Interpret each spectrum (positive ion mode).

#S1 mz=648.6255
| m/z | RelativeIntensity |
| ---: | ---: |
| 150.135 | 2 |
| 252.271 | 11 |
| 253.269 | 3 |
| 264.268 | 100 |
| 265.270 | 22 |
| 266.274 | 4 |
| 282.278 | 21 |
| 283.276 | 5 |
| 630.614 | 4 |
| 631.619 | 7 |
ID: Assigned ions: 264.268 C18H34N+, 252.271 C17H34N+. Lipid: Cer 18:1;O2/24:1 (C42H81NO3, [M+H]+). Retention time: 754 s.

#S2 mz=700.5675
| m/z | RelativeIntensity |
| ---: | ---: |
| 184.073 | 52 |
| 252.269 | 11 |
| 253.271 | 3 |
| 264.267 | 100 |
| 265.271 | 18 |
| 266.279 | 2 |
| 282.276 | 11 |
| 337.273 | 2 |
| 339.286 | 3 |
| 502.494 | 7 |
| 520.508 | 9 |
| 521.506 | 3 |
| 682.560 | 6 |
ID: HexCer 18:1;O2/16:0, C40H77NO8, [M+H]+; hexosylceramide by its class-specific fragments. Double-bond positions are not determined. Retention time: 661 s.

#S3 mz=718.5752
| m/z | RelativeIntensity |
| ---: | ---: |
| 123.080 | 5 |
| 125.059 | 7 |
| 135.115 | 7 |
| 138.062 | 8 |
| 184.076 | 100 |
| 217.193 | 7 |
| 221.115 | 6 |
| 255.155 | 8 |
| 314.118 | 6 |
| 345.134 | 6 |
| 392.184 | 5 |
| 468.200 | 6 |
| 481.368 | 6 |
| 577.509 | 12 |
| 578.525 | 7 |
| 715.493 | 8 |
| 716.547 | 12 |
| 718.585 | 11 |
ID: Fragments: 481.368 C25H54O6P+, 123.080 C8H11O+. Lipid: PC O-32:1 (C40H80NO7P, [M+H]+). Retention time: 763 s.

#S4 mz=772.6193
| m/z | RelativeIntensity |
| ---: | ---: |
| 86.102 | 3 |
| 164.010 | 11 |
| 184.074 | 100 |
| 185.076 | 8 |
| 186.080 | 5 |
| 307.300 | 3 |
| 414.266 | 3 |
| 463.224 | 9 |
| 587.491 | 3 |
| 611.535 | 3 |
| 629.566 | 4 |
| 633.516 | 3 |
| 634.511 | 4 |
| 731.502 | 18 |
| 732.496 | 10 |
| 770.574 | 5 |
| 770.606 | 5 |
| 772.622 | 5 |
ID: ether phosphatidylcholine; PC O-36:2; C44H86NO7P; [M+H]+. Only the total of carbons and double bonds is known. Retention time: 754 s.

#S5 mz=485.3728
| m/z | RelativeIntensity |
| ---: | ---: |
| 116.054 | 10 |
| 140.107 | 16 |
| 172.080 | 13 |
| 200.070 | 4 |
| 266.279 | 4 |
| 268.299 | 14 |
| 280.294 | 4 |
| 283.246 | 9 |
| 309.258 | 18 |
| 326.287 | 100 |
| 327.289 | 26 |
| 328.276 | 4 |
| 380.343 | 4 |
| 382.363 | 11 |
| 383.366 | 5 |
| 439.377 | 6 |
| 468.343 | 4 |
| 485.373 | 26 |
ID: Likely formula C27H52N2O3S ([M+H]+, ion C27H53N2O3S+). (p = 0.91). Retention time: 603 s.

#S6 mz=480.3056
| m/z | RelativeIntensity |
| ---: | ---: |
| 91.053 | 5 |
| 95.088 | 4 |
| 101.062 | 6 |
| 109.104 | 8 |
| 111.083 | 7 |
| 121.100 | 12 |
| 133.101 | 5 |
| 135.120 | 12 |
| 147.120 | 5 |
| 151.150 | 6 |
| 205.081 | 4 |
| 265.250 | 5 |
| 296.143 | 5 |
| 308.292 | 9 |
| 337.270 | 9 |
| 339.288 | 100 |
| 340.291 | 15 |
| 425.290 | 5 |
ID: Assigned ions: 151.150 C11H19+, 133.101 C10H13+. [M+H]+ of LPE 18:1, C23H46NO7P (rule-based lipid annotation). Double-bond position and branching are not determined. Retention time: 797 s.

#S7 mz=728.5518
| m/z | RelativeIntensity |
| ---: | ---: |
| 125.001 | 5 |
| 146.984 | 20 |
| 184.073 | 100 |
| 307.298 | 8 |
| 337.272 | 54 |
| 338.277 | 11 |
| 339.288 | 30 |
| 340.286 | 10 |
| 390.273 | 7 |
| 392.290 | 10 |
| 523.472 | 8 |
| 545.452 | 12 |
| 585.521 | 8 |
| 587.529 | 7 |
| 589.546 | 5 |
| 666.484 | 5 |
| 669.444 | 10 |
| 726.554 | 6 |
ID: Composition C41H79NO7P+; not identified further. (p = 1.00). Retention time: 629 s.

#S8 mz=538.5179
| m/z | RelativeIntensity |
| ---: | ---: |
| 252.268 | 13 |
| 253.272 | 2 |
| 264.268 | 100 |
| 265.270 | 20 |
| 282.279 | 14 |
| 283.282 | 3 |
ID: Cer 18:1;O2/16:0, C34H67NO3, [M+H]+; ceramide by its class-specific fragments. Retention time: 752 s.

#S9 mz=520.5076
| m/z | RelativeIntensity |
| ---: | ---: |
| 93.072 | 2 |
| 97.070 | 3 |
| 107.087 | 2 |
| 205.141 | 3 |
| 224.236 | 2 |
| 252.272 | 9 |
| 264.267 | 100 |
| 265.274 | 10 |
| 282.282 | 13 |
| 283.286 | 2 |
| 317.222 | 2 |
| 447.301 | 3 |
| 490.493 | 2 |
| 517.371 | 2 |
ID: [M+H-H2O]+ of Cer 18:1;O2/16:0, C34H67NO3 (rule-based lipid annotation). Double-bond positions are not determined. Retention time: 752 s.

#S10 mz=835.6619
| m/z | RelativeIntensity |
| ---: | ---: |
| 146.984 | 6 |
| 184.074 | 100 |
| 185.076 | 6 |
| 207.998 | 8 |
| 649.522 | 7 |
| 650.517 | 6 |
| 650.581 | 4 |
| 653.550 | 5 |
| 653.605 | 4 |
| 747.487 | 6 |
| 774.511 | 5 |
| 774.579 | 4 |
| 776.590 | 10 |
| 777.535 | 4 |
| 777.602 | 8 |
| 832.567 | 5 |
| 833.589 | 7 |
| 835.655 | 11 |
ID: Composition C47H93N2NaO6P+; not identified further. (p = 0.93). Retention time: 796 s.

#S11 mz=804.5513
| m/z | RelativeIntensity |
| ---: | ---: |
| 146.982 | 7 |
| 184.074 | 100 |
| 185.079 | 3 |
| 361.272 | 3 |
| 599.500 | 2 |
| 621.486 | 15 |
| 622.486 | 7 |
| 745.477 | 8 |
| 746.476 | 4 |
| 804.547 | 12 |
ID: Lipid PC 38:7 (C46H78NO8P, [M+H]+); chains and positions are not fixed. (p = 0.94). Retention time: 618 s.

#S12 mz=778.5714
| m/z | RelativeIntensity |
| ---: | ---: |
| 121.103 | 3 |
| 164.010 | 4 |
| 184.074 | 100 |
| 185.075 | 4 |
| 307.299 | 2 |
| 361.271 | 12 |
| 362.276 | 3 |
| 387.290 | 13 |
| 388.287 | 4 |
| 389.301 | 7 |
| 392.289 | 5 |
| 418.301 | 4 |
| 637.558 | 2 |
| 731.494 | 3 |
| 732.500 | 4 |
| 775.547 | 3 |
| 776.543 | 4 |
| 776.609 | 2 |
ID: Composition C45H81NO7P+; not identified further. (p = 0.96). Retention time: 629 s.

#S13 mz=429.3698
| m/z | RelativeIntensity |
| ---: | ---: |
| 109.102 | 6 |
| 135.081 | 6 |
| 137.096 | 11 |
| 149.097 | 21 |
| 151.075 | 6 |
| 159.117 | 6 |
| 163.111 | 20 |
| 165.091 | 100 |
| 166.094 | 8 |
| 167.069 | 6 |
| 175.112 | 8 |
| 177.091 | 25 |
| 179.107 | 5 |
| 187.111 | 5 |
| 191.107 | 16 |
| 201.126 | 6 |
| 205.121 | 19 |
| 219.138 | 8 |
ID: Fragments: 177.091 C11H13O2+, 165.091 C10H13O2+, 149.097 C10H13O+. Composition C29H49O2+; not identified further. Class: Prenol lipids. (p = 0.98). Retention time: 661 s.
Chance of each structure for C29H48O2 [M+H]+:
  Cc1c(C)c2c(c(C)c1O)CCC(C)(C=CCC(C)CCCC(C)CCCC(C)C)O2 (0.26)
  none of these (0.74)

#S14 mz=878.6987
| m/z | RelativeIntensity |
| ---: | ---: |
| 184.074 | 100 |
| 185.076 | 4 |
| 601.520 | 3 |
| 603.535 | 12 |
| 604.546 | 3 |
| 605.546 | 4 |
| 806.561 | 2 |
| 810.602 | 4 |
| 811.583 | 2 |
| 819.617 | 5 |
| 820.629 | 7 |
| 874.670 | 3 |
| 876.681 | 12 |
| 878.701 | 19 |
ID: Fragments: 820.629 C48H87NO7P+, 603.535 C39H71O4+. Lipid: PC O-44:5 (C52H96NO7P, [M+H]+). Only the total of carbons and double bonds is known. Retention time: 794 s.

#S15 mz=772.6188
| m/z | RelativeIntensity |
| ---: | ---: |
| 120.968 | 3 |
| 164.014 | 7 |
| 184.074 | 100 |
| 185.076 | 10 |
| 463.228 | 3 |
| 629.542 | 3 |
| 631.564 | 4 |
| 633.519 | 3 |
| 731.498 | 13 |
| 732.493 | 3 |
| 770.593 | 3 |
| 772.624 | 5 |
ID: ether phosphatidylcholine; PC O-36:2; C44H86NO7P; [M+H]+. Only the total of carbons and double bonds is known. Retention time: 710 s.

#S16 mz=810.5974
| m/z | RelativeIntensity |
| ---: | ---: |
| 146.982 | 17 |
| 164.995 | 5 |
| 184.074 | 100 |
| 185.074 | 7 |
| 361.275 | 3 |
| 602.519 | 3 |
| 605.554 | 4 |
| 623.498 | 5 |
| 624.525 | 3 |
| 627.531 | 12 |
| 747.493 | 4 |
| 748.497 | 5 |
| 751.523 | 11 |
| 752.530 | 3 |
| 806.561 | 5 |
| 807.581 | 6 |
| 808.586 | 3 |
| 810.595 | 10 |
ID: Composition C44H86NNaO8P+; not identified further. (p = 0.95). Retention time: 776 s.

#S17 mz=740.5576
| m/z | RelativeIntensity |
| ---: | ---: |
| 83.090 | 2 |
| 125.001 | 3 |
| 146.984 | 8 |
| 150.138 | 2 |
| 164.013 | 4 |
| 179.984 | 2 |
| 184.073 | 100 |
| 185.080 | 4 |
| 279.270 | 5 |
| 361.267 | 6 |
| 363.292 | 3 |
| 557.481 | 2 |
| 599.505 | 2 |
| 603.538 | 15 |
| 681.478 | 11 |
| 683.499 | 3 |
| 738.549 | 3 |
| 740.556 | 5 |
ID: Peaks explained: 279.270 C19H35O+, 146.984 C2H5NaO4P+. Composition C40H80NNaO7P+; not identified further. Class: Glycerophospholipids. (p = 0.93). Retention time: 650 s.

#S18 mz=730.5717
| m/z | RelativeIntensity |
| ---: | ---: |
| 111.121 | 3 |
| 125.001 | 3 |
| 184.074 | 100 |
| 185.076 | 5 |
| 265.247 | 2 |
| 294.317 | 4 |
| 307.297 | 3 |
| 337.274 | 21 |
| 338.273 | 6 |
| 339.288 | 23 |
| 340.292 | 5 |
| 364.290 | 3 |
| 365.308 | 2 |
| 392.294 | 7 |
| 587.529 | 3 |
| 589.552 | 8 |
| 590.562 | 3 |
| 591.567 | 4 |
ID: Composition C41H81NO7P+; not identified further. Class: Glycerophospholipids. (p = 1.00). Retention time: 790 s.

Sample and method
Organism or sample type: Homo sapiens
Instrument: maXis
Preparation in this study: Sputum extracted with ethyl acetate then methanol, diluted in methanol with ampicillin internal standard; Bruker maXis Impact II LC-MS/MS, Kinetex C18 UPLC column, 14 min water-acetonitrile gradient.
Extract: ethyl acetate and methanol
Method: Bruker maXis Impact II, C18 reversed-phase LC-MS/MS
Clinical group: cystic fibrosis
Material: sputum
Dataset: Longitudinal CF Sputum Samples
